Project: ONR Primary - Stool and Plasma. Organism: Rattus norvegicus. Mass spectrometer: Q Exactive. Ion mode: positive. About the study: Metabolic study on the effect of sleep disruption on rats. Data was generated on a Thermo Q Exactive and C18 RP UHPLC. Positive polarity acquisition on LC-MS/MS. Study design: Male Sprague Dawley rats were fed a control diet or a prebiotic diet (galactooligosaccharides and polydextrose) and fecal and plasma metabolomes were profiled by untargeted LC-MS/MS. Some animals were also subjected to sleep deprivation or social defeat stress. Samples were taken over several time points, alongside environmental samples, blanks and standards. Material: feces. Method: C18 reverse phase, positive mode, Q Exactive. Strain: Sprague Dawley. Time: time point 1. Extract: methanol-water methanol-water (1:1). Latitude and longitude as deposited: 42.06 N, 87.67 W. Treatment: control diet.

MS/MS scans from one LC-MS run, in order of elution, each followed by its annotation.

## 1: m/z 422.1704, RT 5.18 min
15-100%: m/z 263.0815 [C16H11N2O2+ (loss of C7H13NO3)]	281.0919 [C16H13N2O3+ (loss of C7H11NO2)]	309.0869 [C17H13N2O4+ (loss of C6H11NO)]	422.1706 [C23H24N3O5+ (precursor)]
0-15%: m/z 95.0862 [C7H11+]	109.1016 [C8H13+]	159.1171 [C12H15+]	173.1328 [C13H17+]	264.0848	376.1645 [C22H22N3O3+ (loss of CH2O2)]
Result: Ion C23H24N3O5+, likely [M+H]+ of C23H23N3O5; structure open. Estimated probability 0.78.

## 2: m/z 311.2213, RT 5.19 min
15-100%: m/z 67.0550 [C5H7+]	81.0705 [C6H9+]	95.0860 [C7H11+]	109.1018 [C8H13+]	121.1015 [C9H13+ (loss of C9H18O4)]	133.1012 [C10H13+ (loss of C8H18O4)]	209.1168 [C12H17O3+ (loss of C6H14O)]	237.1121	275.2004 [C18H27O2+ (loss of 2 H2O)]	293.2108 [C18H29O3+ (loss of H2O)]
Result: Composition C18H31O4+; not identified further. Estimated probability 1.00.

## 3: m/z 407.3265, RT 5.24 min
15-100%: m/z 72.0816 [C4H10N+]	114.0916 [C6H12NO+]	131.1180 [C6H15N2O+]	259.2061 [C18H27O+ (loss of C6H16N2O2)]	407.3315 [C24H43N2O3+ (precursor)]
0-15%: m/z 95.0860 [C7H11+]	115.0868 [C5H11N2O+]	121.1013 [C9H13+]	157.0972 [C7H13N2O2+]	348.2885
Result: Ion C24H43N2O3+, likely [M+H]+ of C24H42N2O3; structure open. Estimated probability 0.71.

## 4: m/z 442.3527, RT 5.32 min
15-100%: m/z 85.0290 [C4H5O2+]	442.3518 [C25H48NO5+ (precursor)]
0-15%: m/z 60.0816 [C3H10N+]	69.0705 [C5H9+]	81.0705 [C6H9+]	95.0861 [C7H11+]	107.0860 [C8H11+]	123.1173 [C9H15+]	144.1021 [C7H14NO2+]	149.0963 [C10H13O+]
Result: CAR 18:1;O, C25H47NO5, [M+H]+; acylcarnitine by its class-specific fragments.

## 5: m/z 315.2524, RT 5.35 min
15-100%: m/z 60.0452	67.0549 [C5H7+]	69.0706 [C5H9+]	81.0704 [C6H9+]	95.0860 [C7H11+]	109.1014 [C8H13+]	121.1012 [C9H13+ (loss of C9H22O4)]	123.1171 [C9H15+ (loss of C9H20O4)]	261.2213 [C18H29O+ (loss of 3 H2O)]	279.2318 [C18H31O2+ (loss of 2 H2O)]
Result: Composition C18H35O4+; not identified further. Estimated probability 1.00.

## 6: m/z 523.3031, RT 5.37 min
15-100%: m/z 95.0860 [C7H11+]	523.3023 [C30H44NaO6+ (precursor)]
0-15%: m/z 81.0702 [C6H9+]	107.0858 [C8H11+]	119.0851 [C9H11+]	121.1013 [C9H13+]	159.1179 [C12H15+]	189.1639 [C14H21+]	407.3339	465.4649
Result: Ion C30H44NaO6+, likely [M+Na]+ of C30H44O6; structure open. This ion alone may not settle the call. Estimated probability 0.90.

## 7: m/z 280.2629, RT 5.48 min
15-100%: m/z 81.0704 [C6H9+ (loss of C12H25NO)]	95.0859 [C7H11+ (loss of C11H23NO)]	280.2631 [C18H34NO+ (precursor)]
0-15%: m/z 56.0502 [C3H6N+]	67.0548 [C5H7+]	69.0705 [C5H9+]	83.0858 [C6H11+ (loss of C12H23NO)]	109.1013 [C8H13+ (loss of C10H21NO)]	250.2524 [C17H32N+ (loss of CH2O)]	262.2522 [C18H32N+ (loss of H2O)]
Result: Composition C18H34NO+; not identified further. Estimated probability 0.99.

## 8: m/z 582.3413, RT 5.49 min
15-100%: m/z 146.0598 [C9H8NO+]	174.0547 [C10H8NO2+]	192.0654 [C10H10NO3+]
0-15%: m/z 51.9824	173.9837	300.1718	431.3051
Result: Ion C34H48NO7+, likely [M+H]+ of C34H47NO7; structure open. Likely class: Steroids and steroid derivatives. Estimated probability 0.94.
Possible structures for C34H47NO7 [M+H]+ (probability): CC(CCC(=O)O)C1CCC2C3C(O)CC4CC(OC(=O)CC5C(=O)Nc6ccccc65)CCC4(C)C3CC(O)C12C (in silico): 0.17; something else: 0.83

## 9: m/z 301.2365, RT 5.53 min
15-100%: m/z 67.0550 [C5H7+]	81.0705 [C6H9+]	95.0860 [C7H11+]	97.1015 [C7H13+]	109.1016 [C8H13+ (loss of C9H20O4)]	121.1014 [C9H13+ (loss of C8H20O4)]	123.1170 [C9H15+ (loss of C8H18O4)]	135.1167 [C10H15+ (loss of C7H18O4)]	251.2004 [C16H27O2+ (loss of CH6O2)]	255.2102
Result: Ion C17H33O4+, likely [M+H]+ of C17H32O4; structure open. Likely class: Fatty Acyls. Estimated probability 0.98.
Possible structures for C17H32O4 [M+H]+ (probability): methyl 16-hydroxy-9-oxohexadecanoate, COC(=O)CCCCCCCC(=O)CCCCCCCO: 0.49; methyl 16-hydroxy-8-oxohexadecanoate, COC(=O)CCCCCCC(=O)CCCCCCCCO: 0.05; something else: 0.46

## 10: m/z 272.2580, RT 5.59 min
15-100%: m/z 60.0451 [C2H6NO+]	226.2535 [C15H32N+ (loss of CH2O2)]	242.2473 [C15H32NO+ (loss of CH2O)]	254.2470	272.2583 [C16H34NO2+ (precursor)]
0-15%: m/z 57.0707 [C4H9+]	81.0705 [C6H9+ (loss of C10H25NO2)]	95.0860 [C7H11+ (loss of C9H23NO2)]	109.1014 [C8H13+ (loss of C8H21NO2)]	236.2376 [C16H30N+ (loss of 2 H2O)]
Result: Composition C16H34NO2+; not identified further. Estimated probability 1.00.

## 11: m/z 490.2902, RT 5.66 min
15-100%: m/z 86.0969 [C5H12N+]	104.1074 [C5H14NO+]	431.2146
0-15%: m/z 71.0861	107.0861	146.9816 [C2H5NaO4P+]	285.2413	432.2212	449.2585	490.2911 [C22H46NNaO7P+ (precursor)]
Result: Lipid LPC 14:0 (C22H46NO7P, [M+Na]+), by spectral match. (lysophosphatidylcholine)

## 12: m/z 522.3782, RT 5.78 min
15-100%: m/z 60.0816 [C3H10N+]	85.0290 [C4H5O2+]	123.0442 [C7H7O2+]	361.2732 [C23H37O3+ (loss of C7H15NO3)]	522.3792 [C30H52NO6+ (precursor)]
0-15%: m/z 81.0705 [C6H9+]	144.1019 [C7H14NO2+]	333.2792 [C22H37O2+ (loss of C8H15NO4)]	463.3061 [C27H43O6+ (loss of C3H9N)]
Result: Ion C30H52NO6+, likely [M+H]+ of C30H51NO6; structure open. Likely class: Fatty Acyls. Estimated probability 0.97.
Possible structures for C30H51NO6 [M+H]+ (probability): C[N+](C)(C)CC(CC(=O)[O-])OC(=O)CCCCCCCCCCCCCCCCc1cc(O)cc(O)c1 (in silico): 0.18; CC(CCCCCCCCCCCCCCc1cc(O)cc(O)c1)C(=O)OC(CC(=O)[O-])C[N+](C)(C)C (in silico): 0.03; something else: 0.79

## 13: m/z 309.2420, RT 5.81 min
15-100%: m/z 67.0549 [C5H7+]	81.0704 [C6H9+]	93.0704 [C7H9+]	95.0860 [C7H11+]	121.1014 [C9H13+ (loss of C10H20O3)]	135.1168 [C10H15+ (loss of C9H18O3)]	147.1169 [C11H15+ (loss of C8H18O3)]	151.1118 [C10H15O+ (loss of C9H18O2)]	277.2160 [C18H29O2+ (loss of CH4O)]	309.2433 [C19H33O3+ (precursor)]
Result: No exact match. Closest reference: FA 18:1;O methyl ester ([M+H-H2O]+ 295.2632), shifted by +13.9793 (+O -H2). 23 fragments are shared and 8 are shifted. Ion formula C19H33O3+. Treat the relationship as a lead only.

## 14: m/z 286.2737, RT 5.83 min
15-100%: m/z 256.2633 [C16H34NO+ (loss of CH2O)]	268.2636 [C17H34NO+ (loss of H2O)]	286.2739 [C17H36NO2+ (precursor)]
0-15%: m/z 56.0503 [C3H6N+]	57.0706 [C4H9+]	60.0451 [C2H6NO+]	69.0706 [C5H9+]	81.0705 [C6H9+]	95.0859 [C7H11+ (loss of C10H25NO2)]	240.2684 [C16H34N+ (loss of CH2O2)]
Result: Composition C17H36NO2+; not identified further. Likely class: Organooxygen compounds. Estimated probability 1.00.

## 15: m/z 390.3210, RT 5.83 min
15-100%: m/z 86.0606 [C4H8NO+]	132.0656 [C5H10NO3+]	326.3062 [C20H40NO2+ (loss of CH2O2 + H2O)]	390.3211 [C21H44NO5+ (precursor)]
0-15%: m/z 58.0659 [C3H8N+]	88.0762 [C4H10NO+]	149.0238	308.2913	344.3167 [C20H42NO3+ (loss of CH2O2)]	372.3098 [C21H42NO4+ (loss of H2O)]
Result: Ion C21H44NO5+, likely [M+H]+ of C21H43NO5; structure open. Estimated probability 0.96.
Possible structures for C21H43NO5 [M+H]+ (probability): CCCCCCCCCCCCCCC(O)C(O)C(CO)NC(C)C(=O)O (in silico): 0.18; something else: 0.82

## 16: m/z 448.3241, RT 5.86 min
15-100%: m/z 75.0270 [C3H7S+]	92.0533 [C3H10NS+]	430.3138 [C27H44NOS+ (loss of H2O)]
0-15%: m/z 149.1322 [C11H17+]	161.1326 [C12H17+]	174.0951 [C8H16NOS+]	215.1793 [C16H23+]	321.2568 [C24H33+ (loss of C3H13NO2S)]	339.2682 [C24H35O+ (loss of C3H11NOS)]	448.3205 [C27H46NO2S+ (precursor)]
Result: Ion formula probably C27H46NO2S+. Estimated probability 0.84.

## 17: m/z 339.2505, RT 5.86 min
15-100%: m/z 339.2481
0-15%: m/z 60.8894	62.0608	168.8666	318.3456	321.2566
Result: No annotation.

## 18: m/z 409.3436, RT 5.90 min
15-100%: m/z 84.0814 [C5H10N+]	409.3446 [C24H45N2O3+ (precursor)]
0-15%: m/z 95.0860 [C7H11+]	130.0864 [C6H12NO2+]	147.1127 [C6H15N2O2+]	201.1639 [C15H21+]	346.3105 [C23H40NO+ (loss of CH5NO2)]	351.2508
Result: Ion C24H45N2O3+, likely [M+H]+ of C24H44N2O3; structure open. Likely class: Carboxylic acids and derivatives. Estimated probability 0.95.

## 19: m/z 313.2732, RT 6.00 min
15-100%: m/z 55.0550 [C4H7+]	69.0705 [C5H9+]	81.0704 [C6H9+]	83.0861 [C6H11+]	95.0859 [C7H11+]	97.1016 [C7H13+]	109.1015 [C8H13+]	121.1013 [C9H13+ (loss of C10H24O3)]	245.2261 [C18H29+ (loss of CH8O3)]	263.2367 [C18H31O+ (loss of CH6O2)]
Result: Composition C19H37O3+; not identified further. Likely class: Fatty Acyls. Estimated probability 1.00.

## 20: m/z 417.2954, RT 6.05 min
15-100%: m/z 106.0502 [C3H8NO3+]	145.0608 [C5H9N2O3+]	237.2206	312.2533 [C18H34NO3+ (loss of C3H7NO3)]	399.2838
0-15%: m/z 60.0451 [C2H6NO+]	116.0343 [C4H6NO3+]	266.2491 [C17H32NO+ (loss of C4H9NO5)]	284.2588 [C17H34NO2+ (loss of C4H7NO4)]	381.2755 [C21H37N2O4+ (loss of 2 H2O)]
Result: Ion C21H41N2O6+, likely [M+H]+ of C21H40N2O6; structure open. Likely class: Carboxylic acids and derivatives. Estimated probability 0.98.
Possible structures for C21H40N2O6 [M+H]+ (probability): CCCCCCCCCCCCCC(O)CC(=O)NCC(=O)NC(CO)C(=O)O (in silico): 0.15; CC(C)CCCCCCCCCCC(O)CC(=O)NCC(=O)NC(CO)C(=O)O (in silico): 0.06; something else: 0.79

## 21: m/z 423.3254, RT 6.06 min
15-100%: m/z 95.0859 [C7H11+]	107.0860 [C8H11+]	109.1015 [C8H13+]	121.1012 [C9H13+]	161.1325 [C12H17+]	173.1326 [C13H17+]	175.1484 [C13H19+]	187.1483 [C14H19+]	189.1639 [C14H21+]	423.3252 [C29H43O2+ (precursor)]
Result: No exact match. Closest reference: a known compound, CC(=CCCC(C)C1CCC2(C)C3=CCC4C(C)(C)C(=O)CCC4(C)C3CCC12C)C(=O)O ([M+H-H2O]+ 437.3414), shifted by -14.0157 (-CH2). 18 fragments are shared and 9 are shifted. Ion formula C29H43O2+. The scaffold is a hypothesis.

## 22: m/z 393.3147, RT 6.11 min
15-100%: m/z 95.0860 [C7H11+]	107.0859 [C8H11+]	109.1016 [C8H13+]	121.1013 [C9H13+]	147.1167 [C11H15+]	163.1480 [C12H19+]	267.2104 [C20H27+ (loss of C8H14O)]	293.2260 [C22H29+ (loss of C6H12O)]	375.3045 [C28H39+ (loss of H2O)]	393.3149 [C28H41O+ (precursor)]
Result: Composition C28H41O+; not identified further. Estimated probability 0.90.

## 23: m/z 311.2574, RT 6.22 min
15-100%: m/z 67.0549 [C5H7+]	69.0706 [C5H9+]	81.0704 [C6H9+]	93.0703 [C7H9+]	95.0859 [C7H11+]	109.1014 [C8H13+]	121.1014 [C9H13+ (loss of C10H22O3)]	123.1170 [C9H15+ (loss of C10H20O3)]	261.2212 [C18H29O+ (loss of CH6O2)]	279.2314 [C18H31O2+ (loss of CH4O)]
Result: Composition C19H35O3+; not identified further. Estimated probability 1.00.

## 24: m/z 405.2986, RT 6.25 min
15-100%: m/z 81.0705 [C6H9+]	95.0861 [C7H11+]	105.0702 [C8H9+]	133.1015 [C10H13+]	145.1012 [C11H13+]	147.1167 [C11H15+]	159.1168 [C12H15+]	161.1325 [C12H17+]	369.2782 [C25H37O2+ (loss of 2 H2O)]	387.2891 [C25H39O3+ (loss of H2O)]
Result: C25H40O4, [M+H]+: C1C(=O)C2CC(O)CCC2(C)C2CCC3(C)C(C(C)CCC(=O)OC)CCC3C12 or an isomer (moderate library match).

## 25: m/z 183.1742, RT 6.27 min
15-100%: m/z 55.0550 [C4H7+ (loss of C8H16O)]	67.0550 [C5H7+ (loss of C7H16O)]	81.0705 [C6H9+ (loss of C6H14O)]	83.0861 [C6H11+ (loss of C6H12O)]	95.0860 [C7H11+ (loss of C5H12O)]	109.1015 [C8H13+ (loss of C4H10O)]	118.9677
0-15%: m/z 69.0706 [C5H9+ (loss of C7H14O)]	97.1016 [C7H13+ (loss of C5H10O)]	113.9641
Result: Composition C12H23O+; not identified further. Estimated probability 1.00.
Possible structures for C12H22O [M+H]+ (probability): dodec-6-en-2-one, CCCCCC=CCCCC(C)=O: 0.05; something else: 0.95

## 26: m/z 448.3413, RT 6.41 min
15-100%: m/z 60.0815 [C3H10N+]	85.0290 [C4H5O2+]	95.0859 [C7H11+]	448.3436 [C27H46NO4+ (precursor)]
0-15%: m/z 67.0550 [C5H7+]	79.0549 [C6H7+]	81.0704 [C6H9+]	119.0855 [C9H11+]	121.1012 [C9H13+]	144.1018 [C7H14NO2+]
Result: CAR 20:4, C27H45NO4, [M+H]+ (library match).

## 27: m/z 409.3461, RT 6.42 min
15-100%: m/z 95.0859 [C7H11+]	107.0860 [C8H11+]	109.1015 [C8H13+]	121.1014 [C9H13+]	147.1171 [C11H15+]	149.1323 [C11H17+]	161.1321 [C12H17+]	175.1478 [C13H19+]	201.1631 [C15H21+]	409.3473 [C29H45O+ (precursor)]
Result: Composition C29H45O+; not identified further. Estimated probability 1.00.

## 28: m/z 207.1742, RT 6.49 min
15-100%: m/z 81.0704 [C6H9+ (loss of C8H14O)]	95.0858 [C7H11+ (loss of C7H12O)]	107.0859 [C8H11+ (loss of C6H12O)]	109.1014 [C8H13+ (loss of C6H10O)]	115.9644	119.0857 [C9H11+ (loss of C5H12O)]	133.1010 [C10H13+ (loss of C4H10O)]	133.9746	189.1637 [C14H21+ (loss of H2O)]	207.1739 [C14H23O+ (precursor)]
Result: Composition C14H23O+; not identified further. Estimated probability 1.00.

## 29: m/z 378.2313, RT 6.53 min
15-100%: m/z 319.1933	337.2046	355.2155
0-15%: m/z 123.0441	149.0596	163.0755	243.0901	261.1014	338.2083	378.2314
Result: No confident match or formula.

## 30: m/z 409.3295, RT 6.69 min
15-100%: m/z 69.0705 [C5H9+]	83.0859 [C6H11+]	123.0441 [C7H7O2+]	137.0595 [C8H9O2+]	163.0751 [C10H11O2+]	391.3202 [C25H43O3+ (loss of H2O)]
0-15%: m/z 81.0703 [C6H9+]	95.0860 [C7H11+]	97.1017 [C7H13+]	109.1014 [C8H13+]
Result: Ion C25H45O4+, likely [M+H]+ of C25H44O4; structure open. Likely class: Fatty Acyls. Estimated probability 0.99.

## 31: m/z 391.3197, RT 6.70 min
15-100%: m/z 69.0706 [C5H9+]	83.0861 [C6H11+]	95.0860 [C7H11+]	97.1015 [C7H13+]	123.0442 [C7H7O2+]	163.0748 [C10H11O2+]	391.3204 [C25H43O3+ (precursor)]
0-15%: m/z 55.0550 [C4H7+]	111.0442 [C6H7O2+]	149.0597 [C9H9O2+]
Result: Composition C25H43O3+; not identified further. Estimated probability 1.00. Possibly an in-source product of 30.

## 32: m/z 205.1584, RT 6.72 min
15-100%: m/z 81.0704 [C6H9+ (loss of C8H12O)]	95.0859 [C7H11+ (loss of C7H10O)]	107.0857 [C8H11+ (loss of C6H10O)]	109.1014 [C8H13+ (loss of C6H8O)]	121.1012 [C9H13+ (loss of C5H8O)]	145.1011 [C11H13+ (loss of C3H8O)]	149.1324 [C11H17+ (loss of C3H4O)]	161.1323 [C12H17+ (loss of C2H4O)]	187.1480 [C14H19+ (loss of H2O)]	205.1584 [C14H21O+ (precursor)]
Result: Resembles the [M+H-H2O]+ spectrum of 1-methyl-4-(6-methylhept-5-en-2-yl)-2,3-dioxabicyclo[2.2.2]oct-5-ene (CC(C)=CCCC(C)C12C=CC(C)(CC1)OO2, m/z 219.1743); the precursor differs by -CH2. (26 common, 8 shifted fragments) Ion formula C14H21O+. Treat the relationship as a lead only.

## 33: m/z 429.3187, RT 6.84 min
15-100%: m/z 115.0367 [C3H8NaO3+]	429.3185 [C22H46NaO6+ (precursor)]
0-15%: m/z 149.0959 [C10H13O+]	337.2708 [C19H38NaO3+ (loss of C3H8O3)]	344.8831
Result: Ion C22H46NaO6+, likely [M+Na]+ of C22H46O6; structure open. Estimated probability 0.96.

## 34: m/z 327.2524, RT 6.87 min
15-100%: m/z 277.2159 [C18H29O2+ (loss of CH6O2)]	295.2264 [C18H31O3+ (loss of CH4O)]
0-15%: m/z 71.0862 [C5H11+]	81.0704 [C6H9+]	93.0703 [C7H9+]	95.0857 [C7H11+]	99.0809 [C6H11O+]	151.1118 [C10H15O+ (loss of C9H20O3)]	296.2297	310.3111
Result: Ion C19H35O4+, likely [M+H]+ of C19H34O4; structure open. Estimated probability 0.97.

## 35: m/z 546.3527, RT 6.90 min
15-100%: m/z 86.0971 [C5H12N+]	104.1073 [C5H14NO+]	146.9816 [C2H5NaO4P+]	487.2803 [C23H45NaO7P+ (loss of C3H9N)]
0-15%: m/z 71.0861	341.3046 [C21H41O3+]	488.2850	546.3496 [C26H54NNaO7P+ (precursor)]
Result: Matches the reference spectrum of LPC 18:0: C26H54NO7P, ion [M+Na]+. Class: lysophosphatidylcholine.

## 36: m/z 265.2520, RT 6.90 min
15-100%: m/z 69.0705 [C5H9+ (loss of C13H24O)]	81.0704 [C6H9+ (loss of C12H24O)]	83.0860 [C6H11+ (loss of C12H22O)]	95.0859 [C7H11+ (loss of C11H22O)]	97.1015 [C7H13+ (loss of C11H20O)]	109.1014 [C8H13+ (loss of C10H20O)]	121.1013 [C9H13+ (loss of C9H20O)]	135.1167 [C10H15+ (loss of C8H18O)]	247.2416 [C18H31+ (loss of H2O)]	265.2521 [C18H33O+ (precursor)]
Result: Composition C18H33O+; not identified further. Likely class: Fatty Acyls. Estimated probability 1.00.

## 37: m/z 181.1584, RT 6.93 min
15-100%: m/z 55.0550 [C4H7+ (loss of C8H14O)]	69.0705 [C5H9+ (loss of C7H12O)]	81.0704 [C6H9+ (loss of C6H12O)]	83.0861 [C6H11+ (loss of C6H10O)]	97.1016 [C7H13+ (loss of C5H8O)]	107.0858 [C8H11+ (loss of C4H10O)]	116.9720	121.1014 [C9H13+ (loss of C3H8O)]	163.1480 [C12H19+ (loss of H2O)]	181.1586 [C12H21O+ (precursor)]
Result: Composition C12H21O+; not identified further. Estimated probability 1.00.

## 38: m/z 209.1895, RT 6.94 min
15-100%: m/z 69.0705 [C5H9+ (loss of C9H16O)]	81.0704 [C6H9+ (loss of C8H16O)]	83.0861 [C6H11+ (loss of C8H14O)]	95.0859 [C7H11+ (loss of C7H14O)]	97.1015 [C7H13+ (loss of C7H12O)]	109.1015 [C8H13+ (loss of C6H12O)]	121.1012 [C9H13+ (loss of C5H12O)]	135.1168 [C10H15+ (loss of C4H10O)]	191.1794 [C14H23+ (loss of H2O)]	209.1898 [C14H25O+ (precursor)]
Result: Composition C14H25O+; not identified further. Estimated probability 1.00.
